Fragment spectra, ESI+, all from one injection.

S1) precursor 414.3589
270.2428 <1.00> <C16H32NO2+>; 214.1821 <0.77> <C12H24NO2+>; 288.2515 <0.24>; 271.2466 <0.23>; 242.2099 <0.14>; 88.0766 <0.13> <C4H10NO+>; 232.1890 <0.13>; 394.3716 <0.12>; 227.2015 <0.12> <C14H27O2+>; 215.1833 <0.11>; 153.8588 <0.10>; 171.1401 <0.10>; 109.1030 <0.09>; 412.3518 <0.08>; 414.3631 <0.08> <C24H48NO4+ (precursor)>; 412.4256 <0.07>; 156.1379 <0.07>; 228.2697 <0.06> <C15H34N+>; 271.2014 <0.06>; 174.9852 <0.06>; 242.2335 <0.06>; 404.8315 <0.06>; 234.8244 <0.05>; 163.1080 <0.05>; 368.3736 <0.05>; 412.3885 <0.05>; 342.2919 <0.05>; 247.1709 <0.04>
Interpretation: Ion formula C24H48NO4+; adduct and structure open. RT 452 s.

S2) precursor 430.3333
166.0861 <1.00> <C9H12NO2+>; 120.0819 <0.66> <C8H10N+>; 430.3338 <0.27> <C27H44NO3+ (precursor)>; 428.3550 <0.13>; 411.3629 <0.11>; 95.0855 <0.11> <C7H11+>; 384.3270 <0.11> <C26H42NO+>; 149.0603 <0.09> <C9H9O2+>; 313.3264 <0.09>; 428.3016 <0.09>; 135.1174 <0.09> <C10H15+>; 123.1208 <0.08>; 351.2066 <0.08>; 124.0822 <0.07>; 313.2943 <0.07>; 410.3277 <0.07>; 428.2324 <0.07>; 91.0577 <0.07>; 125.1417 <0.07>; 213.1149 <0.07>; 413.3429 <0.07>; 327.1252 <0.06>; 137.0887 <0.06>; 265.2559 <0.06>; 393.3650 <0.06>; 150.9611 <0.06>; 152.0768 <0.06>; 233.0005 <0.06>
Interpretation: Ion formula C27H44NO3+; adduct and structure open. RT 457 s.

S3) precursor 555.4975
271.2290 <1.00> <C16H31O3+>; 299.2617 <0.71>; 283.2635 <0.53> <C18H35O2+>; 255.2321 <0.52> <C16H31O2+>; 237.2219 <0.44> <C16H29O+>; 265.2545 <0.38> <C18H33O+>; 253.2161 <0.27> <C16H29O2+>; 272.2304 <0.21>; 300.2688 <0.20>; 284.2650 <0.19>; 135.1196 <0.19>; 235.2046 <0.18>; 553.3886 <0.18>; 411.3789 <0.18>; 247.2434 <0.17> <C18H31+>; 553.3561 <0.16>; 141.1287 <0.15> <C9H17O+>; 123.1169 <0.14> <C9H15+>; 139.1137 <0.13>; 266.2596 <0.11>; 519.4772 <0.11> <C34H63O3+>; 256.2356 <0.11>; 552.5126 <0.11>; 217.1973 <0.10> <C16H25+>; 219.2077 <0.10>; 248.2455 <0.10>; 97.1043 <0.09>; 171.1392 <0.09> <C10H19O2+>
Interpretation: Ion C34H67O5+, likely [M+H]+ of C34H66O5; structure open. RT 550 s.

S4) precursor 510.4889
264.2691 <1.00> <C18H34N+>; 492.4782 <0.96> <C32H62NO2+>; 493.4831 <0.31>; 265.2730 <0.21>; 282.2795 <0.13> <C18H36NO+>; 252.2707 <0.10> <C17H34N+>; 474.4732 <0.10>; 475.4701 <0.07>; 236.2389 <0.07> <C16H30N+>; 494.4890 <0.05>; 283.2818 <0.04>; 254.2493 <0.03>; 266.2758 <0.03>; 462.4625 <0.02>; 250.2494 <0.02>; 510.4889 <0.02> <C32H64NO3+ (precursor)>; 508.5405 <0.02>; 508.5792 <0.02>; 492.3846 <0.02>; 224.2400 <0.02>; 253.2665 <0.02>; 121.1022 <0.02>; 177.1157 <0.01>; 237.2445 <0.01>; 508.3346 <0.01>; 89.0599 <0.01>; 495.3762 <0.01>; 271.2835 <0.01>
Interpretation: Cer 18:1;O2/14:0, C32H63NO3, [M+H]+; ceramide by its class-specific fragments. Double-bond positions are not determined. RT 562 s.

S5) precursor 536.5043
282.2803 <1.00> <C18H36NO+>; 299.3067 <0.24>; 283.2829 <0.18>; 533.3673 <0.17>; 281.2961 <0.16>; 534.3726 <0.10>; 300.3074 <0.05>; 262.2512 <0.04>; 518.4941 <0.04>; 310.3195 <0.02>; 264.2687 <0.02>; 520.5048 <0.02>; 519.4928 <0.01>; 124.0897 <0.01>; 109.1014 <0.01>; 265.2678 <0.01>
Interpretation: Ion C34H66NO3+, likely [M+H]+ of C34H65NO3; structure open. RT 568 s.

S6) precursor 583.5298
283.2636 <1.00> <C18H35O2+>; 299.2584 <0.85> <C18H35O3+>; 265.2524 <0.49> <C18H33O+>; 284.2675 <0.23>; 300.2621 <0.19>; 247.2424 <0.11> <C18H31+>; 266.2558 <0.08>; 529.4985 <0.06> <C36H65O2+>; 547.5103 <0.06> <C36H67O3+>; 141.1266 <0.04>; 281.2479 <0.04> <C18H33O2+>; 185.1545 <0.04>; 135.1172 <0.03>; 149.1323 <0.03>; 253.2539 <0.03>; 121.1019 <0.03>; 263.2385 <0.03>; 213.1858 <0.03>; 548.5139 <0.03>; 199.1685 <0.03>; 139.1132 <0.03>; 163.1479 <0.03>; 248.2452 <0.02>; 125.0963 <0.02>; 301.2678 <0.02>; 157.1235 <0.02>; 181.1592 <0.02>; 171.1383 <0.02>
Interpretation: Ion C36H71O5+, likely [M+H]+ of C36H70O5; structure open. Likely class: Fatty Acyls. RT 575 s.
Chance of each structure for C36H70O5 [M+H]+: 12-(12-hydroxyoctadecanoyloxy)octadecanoic acid, CCCCCCC(O)CCCCCCCCCCC(=O)OC(CCCCCC)CCCCCCCCCCC(=O)O 13% | 12-(7-hydroxyoctadecanoyloxy)octadecanoic acid, CCCCCCCCCCCC(O)CCCCCC(=O)OC(CCCCCC)CCCCCCCCCCC(=O)O 6% | none of these 81%

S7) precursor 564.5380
282.2796 <1.00> <C18H36NO+>; 310.3114 <0.71> <C20H40NO+>; 264.2703 <0.38> <C18H34N+>; 546.5261 <0.33> <C36H68NO2+>; 561.3212 <0.26>; 311.3155 <0.23>; 309.3267 <0.21>; 283.2828 <0.21>; 299.3061 <0.21>; 327.3376 <0.20>; 547.5376 <0.20>; 281.2928 <0.18>; 562.3290 <0.16>; 265.2793 <0.12>; 562.3687 <0.09>; 561.3630 <0.09>; 562.4099 <0.07>; 252.2710 <0.07> <C17H34N+>; 300.3090 <0.06>; 528.5116 <0.05>; 327.2844 <0.04>; 328.3375 <0.04>; 264.2171 <0.04>; 515.3422 <0.04>; 262.2523 <0.04>; 87.0477 <0.03>; 266.2755 <0.03>; 516.3459 <0.03>
Interpretation: Cer 18:1;O2/18:1, C36H69NO3, [M+H]+; ceramide by its class-specific fragments. Double-bond positions are not determined. RT 601 s.

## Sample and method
Acquired on: maXis
This injection: run type: blank
Project: Danone fermentation study
